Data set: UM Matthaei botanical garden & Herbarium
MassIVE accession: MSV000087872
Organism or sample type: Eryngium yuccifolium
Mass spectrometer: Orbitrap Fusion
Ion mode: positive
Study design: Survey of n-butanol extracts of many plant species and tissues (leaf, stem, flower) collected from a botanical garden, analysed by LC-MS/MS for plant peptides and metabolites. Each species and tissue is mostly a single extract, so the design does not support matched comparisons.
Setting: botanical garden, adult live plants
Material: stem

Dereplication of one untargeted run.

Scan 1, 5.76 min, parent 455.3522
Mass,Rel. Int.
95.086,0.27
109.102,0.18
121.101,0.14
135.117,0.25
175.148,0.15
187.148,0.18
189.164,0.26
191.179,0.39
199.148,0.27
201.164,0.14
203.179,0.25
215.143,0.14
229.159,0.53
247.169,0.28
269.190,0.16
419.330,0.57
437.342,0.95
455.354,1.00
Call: Ion formula C30H47O3+; adduct and structure open. Likely class: Prenol lipids.
Fragment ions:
95.086: C7H11+
109.102: C8H13+
175.148: C13H19+
187.148: C14H19+
189.164: C14H21+
191.179: C14H23+
199.148: C15H19+
201.164: C15H21+
203.179: C15H23+
215.143: C15H19O+
229.159: C16H21O+
247.169: C16H23O2+
269.190: C19H25O+ loss of C11H22O2
419.330: C30H43O+ loss of 2 H2O
437.342: C30H45O2+ loss of H2O
455.354: C30H47O3+ precursor

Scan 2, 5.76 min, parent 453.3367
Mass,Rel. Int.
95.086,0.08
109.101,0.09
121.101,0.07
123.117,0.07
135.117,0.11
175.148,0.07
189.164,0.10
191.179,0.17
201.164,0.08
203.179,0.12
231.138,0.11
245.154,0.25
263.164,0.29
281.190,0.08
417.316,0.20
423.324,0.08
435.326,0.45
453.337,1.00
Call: Ion formula C30H45O3+; adduct and structure open.
Fragment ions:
95.086: C7H11+
109.101: C8H13+
123.117: C9H15+
175.148: C13H19+
189.164: C14H21+
191.179: C14H23+
201.164: C15H21+
203.179: C15H23+
231.138: C15H19O2+
245.154: C16H21O2+
263.164: C16H23O3+ loss of C14H22
281.190: C20H25O+ loss of C10H20O2
417.316: C30H41O+ loss of 2 H2O
435.326: C30H43O2+ loss of H2O
453.337: C30H45O3+ precursor

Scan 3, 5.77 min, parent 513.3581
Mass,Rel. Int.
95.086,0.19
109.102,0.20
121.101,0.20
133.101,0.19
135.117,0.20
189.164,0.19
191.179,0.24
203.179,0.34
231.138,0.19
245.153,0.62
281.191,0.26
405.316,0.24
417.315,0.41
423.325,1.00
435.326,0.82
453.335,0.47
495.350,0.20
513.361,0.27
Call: Ion formula C32H49O5+; adduct and structure open.
Fragment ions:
95.086: C7H11+
109.102: C8H13+
133.101: C10H13+
189.164: C14H21+
191.179: C14H23+
203.179: C15H23+
231.138: C15H19O2+
245.153: C16H21O2+
281.191: C20H25O+
405.316: C29H41O+ loss of C3H8O4
417.315: C30H41O+ loss of C2H8O4
423.325: C29H43O2+ loss of C3H6O3
435.326: C30H43O2+ loss of C2H6O3
453.335: C30H45O3+ loss of C2H4O2
513.361: C32H49O5+ precursor

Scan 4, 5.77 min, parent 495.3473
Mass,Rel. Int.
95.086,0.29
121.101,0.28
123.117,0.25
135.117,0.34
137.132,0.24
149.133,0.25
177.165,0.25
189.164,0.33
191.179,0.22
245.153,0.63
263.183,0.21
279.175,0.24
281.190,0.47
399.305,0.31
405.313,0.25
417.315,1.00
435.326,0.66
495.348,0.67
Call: Ion formula C32H47O4+; adduct and structure open.
Fragment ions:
95.086: C7H11+
123.117: C9H15+
137.132: C10H17+
149.133: C11H17+
177.165: C13H21+
189.164: C14H21+
191.179: C14H23+
245.153: C16H21O2+
279.175: C20H23O+
281.190: C20H25O+
399.305: C30H39+ loss of C2H8O4
417.315: C30H41O+ loss of C2H6O3
435.326: C30H43O2+ loss of C2H4O2
495.348: C32H47O4+ precursor

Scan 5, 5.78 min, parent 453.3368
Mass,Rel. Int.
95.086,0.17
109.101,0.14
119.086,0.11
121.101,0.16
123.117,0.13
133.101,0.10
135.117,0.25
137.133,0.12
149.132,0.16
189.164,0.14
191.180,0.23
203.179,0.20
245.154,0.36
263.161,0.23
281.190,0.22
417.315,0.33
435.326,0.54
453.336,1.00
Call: Ion formula C30H45O3+; adduct and structure open.
Fragment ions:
95.086: C7H11+
109.101: C8H13+
119.086: C9H11+
123.117: C9H15+
133.101: C10H13+
137.133: C10H17+
149.132: C11H17+
189.164: C14H21+
191.180: C14H23+
203.179: C15H23+
245.154: C16H21O2+
281.190: C20H25O+ loss of C10H20O2
417.315: C30H41O+ loss of 2 H2O
435.326: C30H43O2+ loss of H2O
453.336: C30H45O3+ precursor

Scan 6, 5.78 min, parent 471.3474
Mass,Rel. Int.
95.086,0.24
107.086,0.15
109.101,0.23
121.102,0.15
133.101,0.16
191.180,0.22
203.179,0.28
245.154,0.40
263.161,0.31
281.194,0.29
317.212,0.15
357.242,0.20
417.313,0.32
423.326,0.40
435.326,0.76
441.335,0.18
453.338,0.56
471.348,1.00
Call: Ion formula C30H47O4+; adduct and structure open.
Fragment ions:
95.086: C7H11+
107.086: C8H11+
109.101: C8H13+
133.101: C10H13+
191.180: C14H23+
203.179: C15H23+
245.154: C16H21O2+
317.212: C20H29O3+ loss of C10H18O
357.242: C23H33O3+ loss of C7H14O
423.326: C29H43O2+ loss of CH4O2
435.326: C30H43O2+ loss of 2 H2O
441.335: C29H45O3+ loss of CH2O
453.338: C30H45O3+ loss of H2O
471.348: C30H47O4+ precursor

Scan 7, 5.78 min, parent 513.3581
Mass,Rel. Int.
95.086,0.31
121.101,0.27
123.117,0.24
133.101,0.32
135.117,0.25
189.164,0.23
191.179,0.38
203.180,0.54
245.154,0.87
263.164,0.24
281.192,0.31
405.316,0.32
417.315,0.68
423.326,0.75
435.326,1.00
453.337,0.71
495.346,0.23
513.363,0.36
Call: Ion formula C32H49O5+; adduct and structure open.
Fragment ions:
95.086: C7H11+
123.117: C9H15+
133.101: C10H13+
189.164: C14H21+
191.179: C14H23+
203.180: C15H23+
245.154: C16H21O2+
263.164: C16H23O3+
405.316: C29H41O+ loss of C3H8O4
417.315: C30H41O+ loss of C2H8O4
423.326: C29H43O2+ loss of C3H6O3
435.326: C30H43O2+ loss of C2H6O3
453.337: C30H45O3+ loss of C2H4O2
495.346: C32H47O4+ loss of H2O
513.363: C32H49O5+ precursor

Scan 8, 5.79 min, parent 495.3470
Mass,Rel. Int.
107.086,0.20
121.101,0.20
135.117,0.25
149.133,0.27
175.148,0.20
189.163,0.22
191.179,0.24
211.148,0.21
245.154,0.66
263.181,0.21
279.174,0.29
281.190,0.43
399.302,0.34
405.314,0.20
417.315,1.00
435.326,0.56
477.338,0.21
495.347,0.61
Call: Ion formula C32H47O4+; adduct and structure open.
Fragment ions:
107.086: C8H11+
149.133: C11H17+
175.148: C13H19+
189.163: C14H21+
191.179: C14H23+
211.148: C16H19+
245.154: C16H21O2+
263.181: C20H23+
279.174: C20H23O+
281.190: C20H25O+
405.314: C29H41O+ loss of C3H6O3
417.315: C30H41O+ loss of C2H6O3
435.326: C30H43O2+ loss of C2H4O2
477.338: C32H45O3+ loss of H2O
495.347: C32H47O4+ precursor

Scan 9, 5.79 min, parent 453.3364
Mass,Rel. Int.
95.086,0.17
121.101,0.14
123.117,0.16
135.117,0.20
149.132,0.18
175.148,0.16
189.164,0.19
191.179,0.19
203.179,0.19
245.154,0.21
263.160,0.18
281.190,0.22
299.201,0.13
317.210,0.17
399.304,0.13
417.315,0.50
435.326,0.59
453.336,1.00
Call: Ion formula C30H45O3+; adduct and structure open.
Fragment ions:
95.086: C7H11+
123.117: C9H15+
149.132: C11H17+
175.148: C13H19+
189.164: C14H21+
191.179: C14H23+
203.179: C15H23+
245.154: C16H21O2+
281.190: C20H25O+ loss of C10H20O2
299.201: C20H27O2+ loss of C10H18O
317.210: C20H29O3+ loss of C10H16
399.304: C30H39+ loss of 3 H2O
417.315: C30H41O+ loss of 2 H2O
435.326: C30H43O2+ loss of H2O
453.336: C30H45O3+ precursor

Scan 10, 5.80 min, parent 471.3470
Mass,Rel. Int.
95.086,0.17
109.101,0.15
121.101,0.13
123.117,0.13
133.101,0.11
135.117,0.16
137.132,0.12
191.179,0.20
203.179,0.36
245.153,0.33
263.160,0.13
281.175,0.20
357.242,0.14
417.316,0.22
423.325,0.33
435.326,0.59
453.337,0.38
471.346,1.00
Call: Ion formula C30H47O4+; adduct and structure open.
Fragment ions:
95.086: C7H11+
109.101: C8H13+
123.117: C9H15+
133.101: C10H13+
137.132: C10H17+
191.179: C14H23+
203.179: C15H23+
245.153: C16H21O2+
281.175: C16H25O4+ loss of C14H22
357.242: C23H33O3+ loss of C7H14O
417.316: C30H41O+ loss of 3 H2O
423.325: C29H43O2+ loss of CH4O2
435.326: C30H43O2+ loss of 2 H2O
453.337: C30H45O3+ loss of H2O
471.346: C30H47O4+ precursor

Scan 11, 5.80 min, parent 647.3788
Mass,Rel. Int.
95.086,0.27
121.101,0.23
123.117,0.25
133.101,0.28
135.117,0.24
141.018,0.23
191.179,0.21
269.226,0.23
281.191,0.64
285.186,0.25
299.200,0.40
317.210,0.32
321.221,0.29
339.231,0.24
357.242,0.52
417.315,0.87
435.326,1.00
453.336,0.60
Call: Ion formula C36H55O10+; adduct and structure open.
Fragment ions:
95.086: C7H11+
123.117: C9H15+
133.101: C10H13+
141.018: C6H5O4+
191.179: C14H23+
269.226: C20H29+
281.191: C20H25O+
285.186: C19H25O2+
299.200: C20H27O2+
317.210: C20H29O3+
321.221: C23H29O+
339.231: C23H31O2+
357.242: C23H33O3+
417.315: C30H41O+
435.326: C30H43O2+
453.336: C30H45O3+ loss of C6H10O7

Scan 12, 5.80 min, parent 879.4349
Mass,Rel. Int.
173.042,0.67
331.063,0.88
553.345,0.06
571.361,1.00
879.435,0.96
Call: Likely formula C43H68O17 ([M+Na]+, ion C43H68NaO17+).
Fragment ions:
173.042: C5H10NaO5+
331.063: C11H16NaO10+
879.435: C43H68NaO17+ precursor

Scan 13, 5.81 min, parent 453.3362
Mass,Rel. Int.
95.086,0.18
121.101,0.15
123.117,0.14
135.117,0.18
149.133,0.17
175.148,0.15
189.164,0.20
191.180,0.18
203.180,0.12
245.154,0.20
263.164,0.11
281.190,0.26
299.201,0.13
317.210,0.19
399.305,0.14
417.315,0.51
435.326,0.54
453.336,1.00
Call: Ion formula C30H45O3+; adduct and structure open.
Fragment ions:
95.086: C7H11+
123.117: C9H15+
149.133: C11H17+
175.148: C13H19+
189.164: C14H21+
191.180: C14H23+
203.180: C15H23+
245.154: C16H21O2+
263.164: C16H23O3+ loss of C14H22
281.190: C20H25O+ loss of C10H20O2
299.201: C20H27O2+ loss of C10H18O
317.210: C20H29O3+ loss of C10H16
399.305: C30H39+ loss of 3 H2O
417.315: C30H41O+ loss of 2 H2O
435.326: C30H43O2+ loss of H2O
453.336: C30H45O3+ precursor

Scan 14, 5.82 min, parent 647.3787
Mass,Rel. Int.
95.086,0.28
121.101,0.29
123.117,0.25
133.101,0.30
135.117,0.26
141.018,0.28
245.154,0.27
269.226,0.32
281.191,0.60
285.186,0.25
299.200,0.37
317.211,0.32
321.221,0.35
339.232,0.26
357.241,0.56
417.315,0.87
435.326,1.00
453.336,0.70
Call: Ion formula C36H55O10+; adduct and structure open.
Fragment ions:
95.086: C7H11+
123.117: C9H15+
133.101: C10H13+
141.018: C6H5O4+
245.154: C16H21O2+
269.226: C20H29+
281.191: C20H25O+
285.186: C19H25O2+
299.200: C20H27O2+
317.211: C20H29O3+
321.221: C23H29O+
339.232: C23H31O2+
357.241: C23H33O3+
417.315: C30H41O+
435.326: C30H43O2+
453.336: C30H45O3+ loss of C6H10O7

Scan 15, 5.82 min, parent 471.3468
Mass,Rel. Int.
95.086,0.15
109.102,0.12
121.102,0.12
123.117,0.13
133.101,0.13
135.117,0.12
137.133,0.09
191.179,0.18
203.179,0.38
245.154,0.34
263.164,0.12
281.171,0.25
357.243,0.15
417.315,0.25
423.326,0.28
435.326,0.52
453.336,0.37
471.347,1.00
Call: Ion formula C30H47O4+; adduct and structure open.
Fragment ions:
95.086: C7H11+
109.102: C8H13+
123.117: C9H15+
133.101: C10H13+
137.133: C10H17+
191.179: C14H23+
203.179: C15H23+
245.154: C16H21O2+
263.164: C16H23O3+
357.243: C23H33O3+ loss of C7H14O
417.315: C30H41O+ loss of 3 H2O
423.326: C29H43O2+ loss of CH4O2
435.326: C30H43O2+ loss of 2 H2O
453.336: C30H45O3+ loss of H2O
471.347: C30H47O4+ precursor

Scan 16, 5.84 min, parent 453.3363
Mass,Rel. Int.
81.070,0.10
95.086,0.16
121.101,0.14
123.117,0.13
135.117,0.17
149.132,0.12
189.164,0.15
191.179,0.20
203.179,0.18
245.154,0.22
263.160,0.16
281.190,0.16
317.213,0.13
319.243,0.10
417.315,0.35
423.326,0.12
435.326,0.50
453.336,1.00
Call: Ion formula C30H45O3+; adduct and structure open.
Fragment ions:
81.070: C6H9+
95.086: C7H11+
123.117: C9H15+
149.132: C11H17+
189.164: C14H21+
191.179: C14H23+
203.179: C15H23+
245.154: C16H21O2+
281.190: C20H25O+ loss of C10H20O2
317.213: C20H29O3+ loss of C10H16
319.243: C24H31+ loss of C6H14O3
417.315: C30H41O+ loss of 2 H2O
423.326: C29H43O2+ loss of CH2O
435.326: C30H43O2+ loss of H2O
453.336: C30H45O3+ precursor

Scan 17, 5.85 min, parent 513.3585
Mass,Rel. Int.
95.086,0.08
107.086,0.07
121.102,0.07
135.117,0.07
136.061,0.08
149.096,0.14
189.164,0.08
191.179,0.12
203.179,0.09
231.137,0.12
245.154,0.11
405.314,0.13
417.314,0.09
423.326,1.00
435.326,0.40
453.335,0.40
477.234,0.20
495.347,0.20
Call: Ion formula C32H49O5+; adduct and structure open.
Fragment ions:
95.086: C7H11+
107.086: C8H11+
149.096: C10H13O+
189.164: C14H21+
191.179: C14H23+
203.179: C15H23+
245.154: C16H21O2+
405.314: C29H41O+ loss of C3H8O4
417.314: C30H41O+ loss of C2H8O4
423.326: C29H43O2+ loss of C3H6O3
435.326: C30H43O2+ loss of C2H6O3
453.335: C30H45O3+ loss of C2H4O2
495.347: C32H47O4+ loss of H2O

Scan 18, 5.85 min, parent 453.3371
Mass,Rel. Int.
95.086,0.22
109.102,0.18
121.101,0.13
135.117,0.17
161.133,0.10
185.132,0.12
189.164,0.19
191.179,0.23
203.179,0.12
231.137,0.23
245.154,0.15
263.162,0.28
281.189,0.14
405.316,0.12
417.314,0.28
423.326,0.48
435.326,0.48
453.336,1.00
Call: Ion formula C30H45O3+; adduct and structure open. Likely class: Prenol lipids.
Fragment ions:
95.086: C7H11+
109.102: C8H13+
161.133: C12H17+
185.132: C14H17+
189.164: C14H21+
191.179: C14H23+
203.179: C15H23+
231.137: C15H19O2+
245.154: C16H21O2+
281.189: C20H25O+ loss of C10H20O2
405.316: C29H41O+ loss of CH4O2
417.314: C30H41O+ loss of 2 H2O
423.326: C29H43O2+ loss of CH2O
435.326: C30H43O2+ loss of H2O
453.336: C30H45O3+ precursor

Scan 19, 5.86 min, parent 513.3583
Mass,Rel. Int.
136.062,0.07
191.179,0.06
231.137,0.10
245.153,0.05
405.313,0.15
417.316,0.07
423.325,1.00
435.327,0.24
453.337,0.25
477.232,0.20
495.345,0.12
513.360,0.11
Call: Ion formula C32H49O5+; adduct and structure open.
Fragment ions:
191.179: C14H23+
231.137: C15H19O2+
245.153: C16H21O2+
417.316: C30H41O+ loss of C2H8O4
423.325: C29H43O2+ loss of C3H6O3
435.327: C30H43O2+ loss of C2H6O3
453.337: C30H45O3+ loss of C2H4O2
513.360: C32H49O5+ precursor
Candidates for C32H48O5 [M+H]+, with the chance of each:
CC(=O)OC1CCC2(C)C(CCC3(C)C2CCC2C4=C(C(C)C)C(=O)C(=O)C4(CO)CCC23C)C1(C)C (5%)
CC(=O)OCC12CCC3(C)C(CCC4C5(C)CCC(O)C(C)(C)C5CCC43C)C1=C(C(C)C)C(=O)C2=O (5%)
not listed (90%)

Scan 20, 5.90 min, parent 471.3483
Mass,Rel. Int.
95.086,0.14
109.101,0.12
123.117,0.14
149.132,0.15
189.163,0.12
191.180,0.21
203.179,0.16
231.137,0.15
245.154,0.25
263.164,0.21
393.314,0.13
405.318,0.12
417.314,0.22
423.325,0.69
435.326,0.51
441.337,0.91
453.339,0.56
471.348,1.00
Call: Ion formula C30H47O4+; adduct and structure open.
Fragment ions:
95.086: C7H11+
109.101: C8H13+
123.117: C9H15+
149.132: C11H17+
189.163: C14H21+
191.180: C14H23+
203.179: C15H23+
231.137: C15H19O2+
245.154: C16H21O2+
263.164: C16H23O3+
393.314: C28H41O+ loss of C2H6O3
417.314: C30H41O+ loss of 3 H2O
423.325: C29H43O2+ loss of CH4O2
435.326: C30H43O2+ loss of 2 H2O
441.337: C29H45O3+ loss of CH2O
453.339: C30H45O3+ loss of H2O
471.348: C30H47O4+ precursor

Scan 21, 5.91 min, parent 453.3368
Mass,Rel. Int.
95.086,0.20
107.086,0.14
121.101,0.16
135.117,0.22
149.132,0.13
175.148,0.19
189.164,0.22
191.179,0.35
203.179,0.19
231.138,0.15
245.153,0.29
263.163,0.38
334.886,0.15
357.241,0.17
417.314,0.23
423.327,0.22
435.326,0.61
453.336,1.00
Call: Ion formula C30H45O3+; adduct and structure open.
Fragment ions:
95.086: C7H11+
107.086: C8H11+
149.132: C11H17+
175.148: C13H19+
189.164: C14H21+
191.179: C14H23+
203.179: C15H23+
231.138: C15H19O2+
245.153: C16H21O2+
263.163: C16H23O3+ loss of C14H22
357.241: C23H33O3+ loss of C7H12
417.314: C30H41O+ loss of 2 H2O
423.327: C29H43O2+ loss of CH2O
435.326: C30H43O2+ loss of H2O
453.336: C30H45O3+ precursor

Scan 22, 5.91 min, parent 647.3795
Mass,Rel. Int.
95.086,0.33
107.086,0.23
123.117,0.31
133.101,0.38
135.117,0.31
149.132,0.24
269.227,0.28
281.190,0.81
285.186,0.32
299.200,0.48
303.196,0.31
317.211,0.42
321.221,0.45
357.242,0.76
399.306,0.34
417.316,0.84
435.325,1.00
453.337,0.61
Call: Ion formula C36H55O10+; adduct and structure open.
Fragment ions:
95.086: C7H11+
107.086: C8H11+
123.117: C9H15+
133.101: C10H13+
149.132: C11H17+
269.227: C20H29+
281.190: C20H25O+
285.186: C19H25O2+
299.200: C20H27O2+
303.196: C19H27O3+
317.211: C20H29O3+
321.221: C23H29O+
357.242: C23H33O3+
417.316: C30H41O+
435.325: C30H43O2+
453.337: C30H45O3+ loss of C6H10O7

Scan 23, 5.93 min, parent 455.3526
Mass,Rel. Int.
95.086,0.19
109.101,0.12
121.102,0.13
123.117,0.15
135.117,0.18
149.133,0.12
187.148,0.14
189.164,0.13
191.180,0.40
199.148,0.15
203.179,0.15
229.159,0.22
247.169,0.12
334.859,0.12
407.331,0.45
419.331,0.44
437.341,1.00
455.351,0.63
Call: Ion formula C30H47O3+; adduct and structure open. Likely class: Prenol lipids.
Fragment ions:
95.086: C7H11+
109.101: C8H13+
123.117: C9H15+
149.133: C11H17+
187.148: C14H19+
189.164: C14H21+
191.180: C14H23+
199.148: C15H19+
203.179: C15H23+
229.159: C16H21O+
247.169: C16H23O2+
407.331: C29H43O+ loss of CH4O2
419.331: C30H43O+ loss of 2 H2O
437.341: C30H45O2+ loss of H2O
455.351: C30H47O3+ precursor

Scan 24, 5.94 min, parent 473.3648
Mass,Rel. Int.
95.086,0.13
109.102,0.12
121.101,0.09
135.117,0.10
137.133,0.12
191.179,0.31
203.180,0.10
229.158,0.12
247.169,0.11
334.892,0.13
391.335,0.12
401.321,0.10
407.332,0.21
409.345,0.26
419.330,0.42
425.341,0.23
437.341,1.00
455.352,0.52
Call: Ion formula C30H49O4+; adduct and structure open. Likely class: Prenol lipids.
Fragment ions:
95.086: C7H11+
109.102: C8H13+
137.133: C10H17+
191.179: C14H23+
203.180: C15H23+
229.158: C16H21O+
247.169: C16H23O2+
391.335: C29H43+ loss of CH6O4
401.321: C30H41+ loss of H8O4
407.332: C29H43O+ loss of CH6O3
409.345: C29H45O+ loss of CH2O2 + H2O
419.330: C30H43O+ loss of 3 H2O
425.341: C29H45O2+ loss of CH4O2
437.341: C30H45O2+ loss of 2 H2O
455.352: C30H47O3+ loss of H2O

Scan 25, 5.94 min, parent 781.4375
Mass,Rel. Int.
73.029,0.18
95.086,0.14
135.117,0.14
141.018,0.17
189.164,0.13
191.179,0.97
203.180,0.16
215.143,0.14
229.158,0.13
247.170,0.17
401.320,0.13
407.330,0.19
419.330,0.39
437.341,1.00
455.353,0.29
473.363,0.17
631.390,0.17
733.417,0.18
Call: Likely formula C41H64O14 ([M+H]+, ion C41H65O14+).
Fragment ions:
73.029: C3H5O2+
95.086: C7H11+
141.018: C6H5O4+
189.164: C14H21+
191.179: C14H23+
203.180: C15H23+
215.143: C15H19O+
229.158: C16H21O+
247.170: C16H23O2+
401.320: C30H41+
407.330: C29H43O+
419.330: C30H43O+
437.341: C30H45O2+
455.353: C30H47O3+
473.363: C30H49O4+
631.390: C29H59O14+ loss of C12H6
733.417: C40H61O12+ loss of CH4O2

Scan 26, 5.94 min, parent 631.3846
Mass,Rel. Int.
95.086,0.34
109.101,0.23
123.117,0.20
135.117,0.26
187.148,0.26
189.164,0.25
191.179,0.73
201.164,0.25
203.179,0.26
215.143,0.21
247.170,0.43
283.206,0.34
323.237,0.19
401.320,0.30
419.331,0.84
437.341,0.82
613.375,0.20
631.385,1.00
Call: Ion formula C36H55O9+; adduct and structure open.
Fragment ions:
95.086: C7H11+
109.101: C8H13+
123.117: C9H15+
187.148: C14H19+
189.164: C14H21+
191.179: C14H23+
201.164: C15H21+
203.179: C15H23+
215.143: C15H19O+
247.170: C16H23O2+
283.206: C20H27O+
323.237: C23H31O+
401.320: C30H41+
419.331: C30H43O+
437.341: C30H45O2+ loss of C6H10O7
613.375: C36H53O8+ loss of H2O
631.385: C36H55O9+ precursor

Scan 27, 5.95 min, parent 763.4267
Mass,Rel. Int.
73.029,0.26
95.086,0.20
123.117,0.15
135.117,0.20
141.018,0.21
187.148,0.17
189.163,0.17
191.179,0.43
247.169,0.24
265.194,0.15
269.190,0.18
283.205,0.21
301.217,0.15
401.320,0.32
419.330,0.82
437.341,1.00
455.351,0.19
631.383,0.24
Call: Ion formula C41H63O13+; adduct and structure open.
Fragment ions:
73.029: C3H5O2+
95.086: C7H11+
123.117: C9H15+
141.018: C6H5O4+
187.148: C14H19+
189.163: C14H21+
191.179: C14H23+
247.169: C16H23O2+
265.194: C20H25+
269.190: C19H25O+
283.205: C20H27O+
301.217: C20H29O2+
401.320: C30H41+
419.330: C30H43O+
437.341: C30H45O2+
455.351: C30H47O3+
631.383: C36H55O9+ loss of C5H8O4

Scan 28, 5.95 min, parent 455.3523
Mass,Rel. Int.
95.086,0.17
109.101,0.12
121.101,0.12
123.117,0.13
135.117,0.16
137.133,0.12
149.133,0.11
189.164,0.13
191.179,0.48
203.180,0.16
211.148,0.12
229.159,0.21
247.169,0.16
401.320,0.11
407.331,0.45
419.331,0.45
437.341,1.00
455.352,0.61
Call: Ion formula C30H47O3+; adduct and structure open. Likely class: Prenol lipids.
Fragment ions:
95.086: C7H11+
109.101: C8H13+
123.117: C9H15+
137.133: C10H17+
149.133: C11H17+
189.164: C14H21+
191.179: C14H23+
203.180: C15H23+
211.148: C16H19+
229.159: C16H21O+
247.169: C16H23O2+
401.320: C30H41+ loss of 3 H2O
407.331: C29H43O+ loss of CH4O2
419.331: C30H43O+ loss of 2 H2O
437.341: C30H45O2+ loss of H2O
455.352: C30H47O3+ precursor

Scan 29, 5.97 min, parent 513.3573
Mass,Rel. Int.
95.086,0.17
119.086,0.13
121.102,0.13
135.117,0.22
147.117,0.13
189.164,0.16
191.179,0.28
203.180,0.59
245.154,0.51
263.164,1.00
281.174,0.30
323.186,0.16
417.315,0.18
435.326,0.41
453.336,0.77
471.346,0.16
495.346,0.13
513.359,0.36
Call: Ion formula C32H49O5+; adduct and structure open.
Fragment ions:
95.086: C7H11+
119.086: C9H11+
147.117: C11H15+
189.164: C14H21+
191.179: C14H23+
203.180: C15H23+
245.154: C16H21O2+
263.164: C16H23O3+
281.174: C16H25O4+
323.186: C18H27O5+ loss of C14H22
417.315: C30H41O+ loss of C2H8O4
435.326: C30H43O2+ loss of C2H6O3
453.336: C30H45O3+ loss of C2H4O2
471.346: C30H47O4+ loss of C2H2O
495.346: C32H47O4+ loss of H2O
513.359: C32H49O5+ precursor
